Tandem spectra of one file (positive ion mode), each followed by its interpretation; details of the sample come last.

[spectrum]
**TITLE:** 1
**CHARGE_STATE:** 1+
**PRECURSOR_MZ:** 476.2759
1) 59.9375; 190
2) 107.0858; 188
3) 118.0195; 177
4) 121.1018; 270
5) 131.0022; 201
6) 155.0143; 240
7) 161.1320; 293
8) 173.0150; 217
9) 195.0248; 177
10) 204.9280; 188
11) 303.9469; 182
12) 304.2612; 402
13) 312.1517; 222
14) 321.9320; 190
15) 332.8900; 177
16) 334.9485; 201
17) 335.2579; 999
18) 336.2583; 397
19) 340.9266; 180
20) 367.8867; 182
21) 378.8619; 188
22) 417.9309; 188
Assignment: Lipid: LPE 18:3 (C23H42NO7P, [M+H]+). Elutes at 8.0 min.
Annotated peaks: 107.0858 C8H11+; 121.1018 C9H13+; 161.1320 C12H17+; 304.2612 C20H34NO+ loss of C3H9O6P; 335.2579 C21H35O3+ loss of C2H8NO4P

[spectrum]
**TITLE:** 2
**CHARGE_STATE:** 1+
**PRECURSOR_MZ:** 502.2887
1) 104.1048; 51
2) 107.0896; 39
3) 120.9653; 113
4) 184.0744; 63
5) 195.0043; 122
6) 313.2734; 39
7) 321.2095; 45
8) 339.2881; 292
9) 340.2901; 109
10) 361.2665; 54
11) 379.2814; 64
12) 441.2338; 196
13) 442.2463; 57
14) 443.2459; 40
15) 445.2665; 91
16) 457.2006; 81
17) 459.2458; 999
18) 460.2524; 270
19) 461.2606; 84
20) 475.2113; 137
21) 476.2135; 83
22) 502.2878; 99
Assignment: Ion formula C23H46NNaO7P+; adduct and structure open. Likely class: Glycerophospholipids. Estimated probability 1.00. Elutes at 8.9 min.
Annotated peaks: 379.2814 C21H40NaO4+ loss of C2H6NO3P; 441.2338 C21H39NaO6P+ loss of C2H7NO; 445.2665 C21H43NaO6P+ loss of C2H3NO; 459.2458 C21H41NaO7P+ loss of C2H5N; 461.2606 C21H43NaO7P+ loss of C2H3N; 502.2878 C23H46NNaO7P+ (precursor)

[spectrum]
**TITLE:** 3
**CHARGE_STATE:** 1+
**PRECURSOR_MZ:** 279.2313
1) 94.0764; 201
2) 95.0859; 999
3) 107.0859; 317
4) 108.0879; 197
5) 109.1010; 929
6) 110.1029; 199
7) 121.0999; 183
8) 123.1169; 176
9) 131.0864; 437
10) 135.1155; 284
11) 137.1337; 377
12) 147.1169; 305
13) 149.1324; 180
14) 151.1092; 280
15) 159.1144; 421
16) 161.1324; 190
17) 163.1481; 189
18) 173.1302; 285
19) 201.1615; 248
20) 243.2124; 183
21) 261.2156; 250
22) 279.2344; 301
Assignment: Ion formula C18H31O2+; adduct and structure open. Estimated probability 1.00. Elutes at 10.4 min.
Annotated peaks: 95.0859 C7H11+ loss of C11H20O2; 107.0859 C8H11+ loss of C10H20O2; 109.1010 C8H13+ loss of C10H18O2; 121.0999 C9H13+ loss of C9H18O2; 123.1169 C9H15+ loss of C9H16O2; 131.0864 C10H11+ loss of C8H20O2; 135.1155 C10H15+ loss of C8H16O2; 137.1337 C10H17+ loss of C8H14O2; 147.1169 C11H15+ loss of C7H16O2; 149.1324 C11H17+ loss of C7H14O2; 161.1324 C12H17+ loss of C6H14O2; 163.1481 C12H19+ loss of C6H12O2; 243.2124 C18H27+ loss of 2 H2O; 279.2344 C18H31O2+ (precursor)

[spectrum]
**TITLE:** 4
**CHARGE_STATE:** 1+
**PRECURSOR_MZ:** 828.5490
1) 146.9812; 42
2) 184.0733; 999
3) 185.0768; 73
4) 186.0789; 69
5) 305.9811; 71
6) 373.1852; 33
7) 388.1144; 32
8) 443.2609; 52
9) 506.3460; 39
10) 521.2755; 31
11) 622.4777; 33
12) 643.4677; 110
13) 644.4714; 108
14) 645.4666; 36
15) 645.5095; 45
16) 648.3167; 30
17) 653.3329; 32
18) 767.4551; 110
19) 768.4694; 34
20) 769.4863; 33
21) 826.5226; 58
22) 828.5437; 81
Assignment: Lipid PC 40:9 (C48H78NO8P, [M+H]+); chains and positions are not fixed. Estimated probability 0.91. Elutes at 12.7 min.
Annotated peaks: 184.0733 C5H15NO4P+; 828.5437 C48H79NO8P+ (precursor)

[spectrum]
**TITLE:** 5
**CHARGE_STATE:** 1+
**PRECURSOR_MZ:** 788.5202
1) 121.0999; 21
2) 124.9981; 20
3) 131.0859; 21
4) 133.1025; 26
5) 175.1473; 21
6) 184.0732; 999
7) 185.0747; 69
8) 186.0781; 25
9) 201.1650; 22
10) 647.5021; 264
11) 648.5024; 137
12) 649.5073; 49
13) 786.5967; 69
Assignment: Ion formula C45H75NO8P+; adduct and structure open. Likely class: Glycerophospholipids. Estimated probability 0.92. Elutes at 12.9 min.
Annotated peaks: 184.0732 C5H15NO4P+; 647.5021 C43H67O4+ loss of C2H8NO4P

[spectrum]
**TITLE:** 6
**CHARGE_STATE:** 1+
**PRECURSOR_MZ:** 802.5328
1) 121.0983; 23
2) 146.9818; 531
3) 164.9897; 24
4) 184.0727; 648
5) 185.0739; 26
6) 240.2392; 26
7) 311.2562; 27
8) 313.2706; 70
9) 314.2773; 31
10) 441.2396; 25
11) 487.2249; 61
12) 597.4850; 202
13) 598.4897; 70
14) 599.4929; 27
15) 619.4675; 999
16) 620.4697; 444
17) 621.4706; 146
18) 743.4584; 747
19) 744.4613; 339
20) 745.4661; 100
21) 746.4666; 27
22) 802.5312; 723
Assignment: C44H78NNaO8P+; most likely C44H78NO8P as [M+Na]+. No structure assigned. Likely class: Glycerophospholipids. Estimated probability 0.92. Elutes at 12.9 min.
Annotated peaks: 146.9818 C2H5NaO4P+; 313.2706 C19H37O3+; 487.2249 C25H37NaO6P+; 743.4584 C41H69NaO8P+ loss of C3H9N; 802.5312 C44H78NNaO8P+ (precursor)

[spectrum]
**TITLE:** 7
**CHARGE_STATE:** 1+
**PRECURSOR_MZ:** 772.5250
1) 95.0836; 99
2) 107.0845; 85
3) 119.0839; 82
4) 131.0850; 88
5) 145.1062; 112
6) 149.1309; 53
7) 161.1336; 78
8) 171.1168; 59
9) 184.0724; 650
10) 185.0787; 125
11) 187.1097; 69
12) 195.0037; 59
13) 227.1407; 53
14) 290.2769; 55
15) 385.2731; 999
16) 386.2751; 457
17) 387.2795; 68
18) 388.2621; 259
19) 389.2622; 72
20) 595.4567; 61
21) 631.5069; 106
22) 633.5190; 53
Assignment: Ion formula C45H75NO7P+; adduct and structure open. Likely class: Glycerophospholipids. Estimated probability 0.97. Elutes at 13.0 min.
Annotated peaks: 107.0845 C8H11+; 131.0850 C10H11+; 149.1309 C11H17+; 161.1336 C12H17+; 171.1168 C13H15+; 184.0724 C5H15NO4P+; 195.0037 C5H8O6P+; 631.5069 C43H67O3+ loss of C2H8NO4P

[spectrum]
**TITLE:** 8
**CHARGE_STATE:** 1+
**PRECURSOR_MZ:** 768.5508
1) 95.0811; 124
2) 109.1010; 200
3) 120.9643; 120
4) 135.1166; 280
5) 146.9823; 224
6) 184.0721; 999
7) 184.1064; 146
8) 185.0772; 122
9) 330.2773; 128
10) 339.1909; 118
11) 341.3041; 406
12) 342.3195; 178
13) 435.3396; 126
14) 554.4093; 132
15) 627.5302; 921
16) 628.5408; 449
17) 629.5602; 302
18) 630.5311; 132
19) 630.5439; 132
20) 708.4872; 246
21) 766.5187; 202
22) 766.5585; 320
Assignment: Ion formula C43H79NO8P+; adduct and structure open. Likely class: Glycerophospholipids. Estimated probability 0.98. Elutes at 14.1 min.
Annotated peaks: 109.1010 C8H13+; 135.1166 C10H15+; 184.0721 C5H15NO4P+; 330.2773 C22H36NO+; 339.1909 C15H32O6P+; 341.3041 C21H41O3+; 627.5302 C41H71O4+ loss of C2H8NO4P; 628.5408 C37H75NO4P+ loss of C6H4O4

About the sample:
Source: Mus musculus
Instrument: maXis
Preparation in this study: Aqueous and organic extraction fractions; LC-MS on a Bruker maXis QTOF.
Extract: aqueous
Dataset: Mouse dataset
